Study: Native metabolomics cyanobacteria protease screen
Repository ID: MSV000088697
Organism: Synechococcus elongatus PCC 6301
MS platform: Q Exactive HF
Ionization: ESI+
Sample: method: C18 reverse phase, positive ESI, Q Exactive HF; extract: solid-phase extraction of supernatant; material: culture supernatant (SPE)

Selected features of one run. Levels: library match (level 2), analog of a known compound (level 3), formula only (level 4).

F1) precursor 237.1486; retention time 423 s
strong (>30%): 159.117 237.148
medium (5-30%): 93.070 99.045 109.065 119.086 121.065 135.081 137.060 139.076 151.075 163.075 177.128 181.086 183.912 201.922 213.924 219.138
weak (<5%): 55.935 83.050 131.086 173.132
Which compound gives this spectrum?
Ion formula C14H21O3+; adduct and structure open. Confidence 0.99.
Assigned peaks: 237.148 = C14H21O3+ precursor; 219.138 = C14H19O2+ (H2O lost); 181.086 = C10H13O3+ (C4H8 lost); 177.128 = C12H17O+ (C2H4O2 lost); 173.132 = C13H17+ (CH2O2 + H2O lost); 163.075 = C10H11O2+ (C4H10O lost); 159.117 = C12H15+ (C2H6O3 lost); 151.075 = C9H11O2+ (C5H10O lost); 139.076 = C8H11O2+ (C6H10O lost); 137.060 = C8H9O2+ (C6H12O lost); 135.081 = C9H11O+ (C5H10O2 lost); 131.086 = C10H11+ (C4H10O3 lost); 121.065 = C8H9O+ (C6H12O2 lost); 119.086 = C9H11+ (C5H10O3 lost); 109.065 = C7H9O+ (C7H12O2 lost); 99.045 = C5H7O2+ (C9H14O lost); 93.070 = C7H9+ (C7H12O3 lost); 83.050 = C5H7O+ (C9H14O2 lost)

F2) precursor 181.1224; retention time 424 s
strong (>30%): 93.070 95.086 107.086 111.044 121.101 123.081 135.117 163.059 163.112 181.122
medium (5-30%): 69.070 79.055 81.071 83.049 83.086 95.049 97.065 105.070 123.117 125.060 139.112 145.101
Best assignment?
Ion formula C11H17O2+; adduct and structure open. Confidence 1.00.
Assigned peaks: 181.122 = C11H17O2+ precursor; 163.112 = C11H15O+ (H2O lost); 145.101 = C11H13+ (2 H2O lost); 139.112 = C9H15O+ (C2H2O lost); 135.117 = C10H15+ (CH2O2 lost); 125.060 = C7H9O2+ (C4H8 lost); 123.117 = C9H15+ (C2H2O2 lost); 123.081 = C8H11O+ (C3H6O lost); 121.101 = C9H13+ (C2H4O2 lost); 111.044 = C6H7O2+ (C5H10 lost); 107.086 = C8H11+ (C3H6O2 lost); 105.070 = C8H9+ (C3H8O2 lost); 97.065 = C6H9O+ (C5H8O lost); 95.086 = C7H11+ (C4H6O2 lost); 95.049 = C6H7O+ (C5H10O lost); 93.070 = C7H9+ (C4H8O2 lost); 83.086 = C6H11+ (C5H6O2 lost); 83.049 = C5H7O+ (C6H10O lost); 81.071 = C6H9+ (C5H8O2 lost); 79.055 = C6H7+ (C5H10O2 lost); 69.070 = C5H9+ (C6H8O2 lost)

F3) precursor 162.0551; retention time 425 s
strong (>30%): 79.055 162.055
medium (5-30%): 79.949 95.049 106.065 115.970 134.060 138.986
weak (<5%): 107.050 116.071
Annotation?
Ion formula C9H8NO2+; adduct and structure open. Confidence 1.00.
Assigned peaks: 162.055 = C9H8NO2+ precursor; 134.060 = C8H8NO+ (CO lost); 107.050 = C7H7O+ (C2HNO lost); 106.065 = C7H8N+ (C2O2 lost); 95.049 = C6H7O+ (C3HNO lost); 79.055 = C6H7+ (C3HNO2 lost)

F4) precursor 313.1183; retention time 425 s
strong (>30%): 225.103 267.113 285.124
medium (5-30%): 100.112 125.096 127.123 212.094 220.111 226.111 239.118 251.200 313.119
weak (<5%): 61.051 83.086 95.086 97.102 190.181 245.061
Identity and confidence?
Ion formula C17H17N2O4+; adduct and structure open. Confidence 0.99.
Assigned peaks: 313.119 = C17H17N2O4+ precursor; 285.124 = C16H17N2O3+ (CO lost); 267.113 = C16H15N2O2+ (CH2O2 lost); 239.118 = C15H15N2O+ (C2H2O3 lost); 226.111 = C14H14N2O+•; 225.103 = C14H13N2O+ (C3H4O3 lost); 95.086 = C7H11+; 83.086 = C6H11+

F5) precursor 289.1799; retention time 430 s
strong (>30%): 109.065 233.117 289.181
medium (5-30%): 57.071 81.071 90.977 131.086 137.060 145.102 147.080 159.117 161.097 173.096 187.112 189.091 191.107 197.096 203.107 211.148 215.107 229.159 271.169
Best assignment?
Ion formula C18H25O3+; adduct and structure open. Confidence 0.99.
Assigned peaks: 289.181 = C18H25O3+ precursor; 271.169 = C18H23O2+ (H2O lost); 233.117 = C14H17O3+ (C4H8 lost); 229.159 = C16H21O+ (C2H4O2 lost); 215.107 = C14H15O2+ (C4H10O lost); 211.148 = C16H19+ (C2H6O3 lost); 203.107 = C13H15O2+ (C5H10O lost); 191.107 = C12H15O2+ (C6H10O lost); 189.091 = C12H13O2+ (C6H12O lost); 187.112 = C13H15O+ (C5H10O2 lost); 173.096 = C12H13O+ (C6H12O2 lost); 161.097 = C11H13O+ (C7H12O2 lost); 159.117 = C12H15+ (C6H10O3 lost); 147.080 = C10H11O+ (C8H14O2 lost); 145.102 = C11H13+ (C7H12O3 lost); 137.060 = C8H9O2+ (C10H16O lost); 131.086 = C10H11+ (C8H14O3 lost); 109.065 = C7H9O+ (C11H16O2 lost); 81.071 = C6H9+; 57.071 = C4H9+

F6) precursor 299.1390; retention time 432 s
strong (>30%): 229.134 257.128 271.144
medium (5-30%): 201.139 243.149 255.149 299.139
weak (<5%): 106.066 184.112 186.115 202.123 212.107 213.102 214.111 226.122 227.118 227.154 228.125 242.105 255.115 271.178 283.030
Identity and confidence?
Ion formula C17H19N2O3+; adduct and structure open. Confidence 0.98.
Assigned peaks: 299.139 = C17H19N2O3+ precursor; 271.144 = C16H19N2O2+ (CO lost); 257.128 = C15H17N2O2+ (C2H2O lost); 255.149 = C16H19N2O+ (CO2 lost); 229.134 = C14H17N2O+ (C3H2O2 lost); 201.139 = C13H17N2+ (C4H2O3 lost)

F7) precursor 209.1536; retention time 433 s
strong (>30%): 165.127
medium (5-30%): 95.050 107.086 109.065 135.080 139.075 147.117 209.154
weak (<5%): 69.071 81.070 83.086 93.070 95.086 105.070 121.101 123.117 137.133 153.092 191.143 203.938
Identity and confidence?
Ion formula C13H21O2+; adduct and structure open. Confidence 0.99.
Assigned peaks: 209.154 = C13H21O2+ precursor; 165.127 = C11H17O+ (C2H4O lost); 147.117 = C11H15+ (C2H6O2 lost); 139.075 = C8H11O2+ (C5H10 lost); 135.080 = C9H11O+ (C4H10O lost); 109.065 = C7H9O+ (C6H12O lost); 107.086 = C8H11+ (C5H10O2 lost); 95.050 = C6H7O+ (C7H14O lost)

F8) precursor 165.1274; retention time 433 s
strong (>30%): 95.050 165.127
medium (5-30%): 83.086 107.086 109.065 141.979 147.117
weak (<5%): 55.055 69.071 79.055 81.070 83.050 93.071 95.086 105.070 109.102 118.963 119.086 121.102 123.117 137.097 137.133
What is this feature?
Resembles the [M+H]+ spectrum of Cashmeran (CC1C(C)(C)C2=C(C(=O)CCC2)C1(C)C, m/z 207.1743); the precursor differs by -C3H6. Likely C11H16O, observed as [M+H]+. The formula is firmer than the structure. Co-elutes with F7, which gives this ion as a fragment: possibly formed in the source.
Assigned peaks: 165.127 = C11H17O+ precursor; 147.117 = C11H15+ (H2O lost); 137.097 = C9H13O+ (C2H4 lost); 123.117 = C9H15+ (C2H2O lost); 121.102 = C9H13+ (C2H4O lost); 119.086 = C9H11+ (C2H6O lost); 109.102 = C8H13+ (C3H4O lost); 109.065 = C7H9O+ (C4H8 lost); 107.086 = C8H11+ (C3H6O lost); 105.070 = C8H9+ (C3H8O lost); 95.086 = C7H11+ (C4H6O lost); 95.050 = C6H7O+ (C5H10 lost); 93.071 = C7H9+ (C4H8O lost); 83.086 = C6H11+ (C5H6O lost); 81.070 = C6H9+ (C5H8O lost); 79.055 = C6H7+ (C5H10O lost); 69.071 = C5H9+ (C6H8O lost)

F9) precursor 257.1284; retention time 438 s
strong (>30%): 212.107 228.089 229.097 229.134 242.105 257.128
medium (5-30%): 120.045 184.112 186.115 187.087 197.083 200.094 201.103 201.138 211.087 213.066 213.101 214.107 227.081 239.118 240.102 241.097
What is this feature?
Ion formula C15H17N2O2+; adduct and structure open. Possibly formed in the source. Confidence 1.00.
Assigned peaks: 257.128 = C15H17N2O2+ precursor; 242.105 = C14H14N2O2+•; 241.097 = C14H13N2O2+ (CH4 lost); 240.102 = C15H14NO2+ (NH3 lost); 239.118 = C15H15N2O+ (H2O lost); 229.134 = C14H17N2O+ (CO lost); 229.097 = C13H13N2O2+ (C2H4 lost); 227.081 = C13H11N2O2+ (C2H6 lost); 213.066 = C12H9N2O2+ (C3H8 lost); 212.107 = C14H14NO+ (CH3NO lost); 211.087 = C13H11N2O+ (C2H6O lost); 201.138 = C13H17N2+ (C2O2 lost); 201.103 = C12H13N2O+ (C3H4O lost); 197.083 = C13H11NO+•; 187.087 = C11H11N2O+ (C4H6O lost); 184.112 = C13H14N+ (C2H3NO2 lost); 120.045 = C7H6NO+ (C8H11NO lost)

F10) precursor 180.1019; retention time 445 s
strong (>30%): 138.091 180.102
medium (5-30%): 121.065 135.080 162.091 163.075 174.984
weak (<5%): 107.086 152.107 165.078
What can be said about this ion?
C10H14NO2+; most likely C10H13NO2 as [M+H]+. No structure assigned. Confidence 0.93.
Assigned peaks: 180.102 = C10H14NO2+ precursor; 165.078 = C9H11NO2+•; 163.075 = C10H11O2+ (NH3 lost); 162.091 = C10H12NO+ (H2O lost); 152.107 = C9H14NO+ (CO lost); 138.091 = C8H12NO+ (C2H2O lost); 135.080 = C9H11O+ (CH3NO lost); 121.065 = C8H9O+ (C2H5NO lost); 107.086 = C8H11+ (C2H3NO2 lost)
Structure candidates for C10H13NO2 [M+H]+, most likely first: 4-methyl-1,3,4,6,7,8-hexahydroquinoline-2,5-dione, CC1CC(=O)NC2=C1C(=O)CCC2 (16%); 7-methyl-1,3,4,6,7,8-hexahydroquinoline-2,5-dione, CC1CC(=O)C2=C(C1)NC(=O)CC2 (5%); not listed (79%)

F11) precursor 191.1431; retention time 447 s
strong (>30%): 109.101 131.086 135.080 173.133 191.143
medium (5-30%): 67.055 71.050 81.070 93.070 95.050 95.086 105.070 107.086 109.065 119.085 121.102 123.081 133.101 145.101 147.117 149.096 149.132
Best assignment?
Ion formula C13H19O+; adduct and structure open. Confidence 1.00.
Assigned peaks: 191.143 = C13H19O+ precursor; 173.133 = C13H17+ (H2O lost); 149.096 = C10H13O+ (C3H6 lost); 147.117 = C11H15+ (C2H4O lost); 145.101 = C11H13+ (C2H6O lost); 135.080 = C9H11O+ (C4H8 lost); 133.101 = C10H13+ (C3H6O lost); 131.086 = C10H11+ (C3H8O lost); 123.081 = C8H11O+ (C5H8 lost); 121.102 = C9H13+ (C4H6O lost); 119.085 = C9H11+ (C4H8O lost); 109.101 = C8H13+ (C5H6O lost); 109.065 = C7H9O+ (C6H10 lost); 107.086 = C8H11+ (C5H8O lost); 105.070 = C8H9+ (C5H10O lost); 95.086 = C7H11+ (C6H8O lost); 95.050 = C6H7O+ (C7H12 lost); 93.070 = C7H9+ (C6H10O lost); 81.070 = C6H9+ (C7H10O lost); 71.050 = C4H7O+ (C9H12 lost); 67.055 = C5H7+ (C8H12O lost)

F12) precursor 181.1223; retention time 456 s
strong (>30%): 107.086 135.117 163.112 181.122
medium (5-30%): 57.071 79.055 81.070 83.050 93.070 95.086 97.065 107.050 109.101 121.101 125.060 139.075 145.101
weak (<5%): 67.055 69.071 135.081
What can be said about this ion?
Dihydroactinidiolide, C11H16O2, [M+H]+, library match (level 2). SMILES CC1(C)CCCC2(C)OC(=O)C=C12.
Assigned peaks: 181.122 = C11H17O2+ precursor; 163.112 = C11H15O+ (H2O lost); 145.101 = C11H13+ (2 H2O lost); 139.075 = C8H11O2+ (C3H6 lost); 135.117 = C10H15+ (CH2O2 lost); 125.060 = C7H9O2+ (C4H8 lost); 121.101 = C9H13+ (C2H4O2 lost); 109.101 = C8H13+ (C3H4O2 lost); 107.086 = C8H11+ (C3H6O2 lost); 107.050 = C7H7O+ (C4H10O lost); 97.065 = C6H9O+ (C5H8O lost); 95.086 = C7H11+ (C4H6O2 lost); 93.070 = C7H9+ (C4H8O2 lost); 81.070 = C6H9+ (C5H8O2 lost); 79.055 = C6H7+ (C5H10O2 lost); 69.071 = C5H9+ (C6H8O2 lost); 67.055 = C5H7+ (C6H10O2 lost); 57.071 = C4H9+ (C7H8O2 lost)
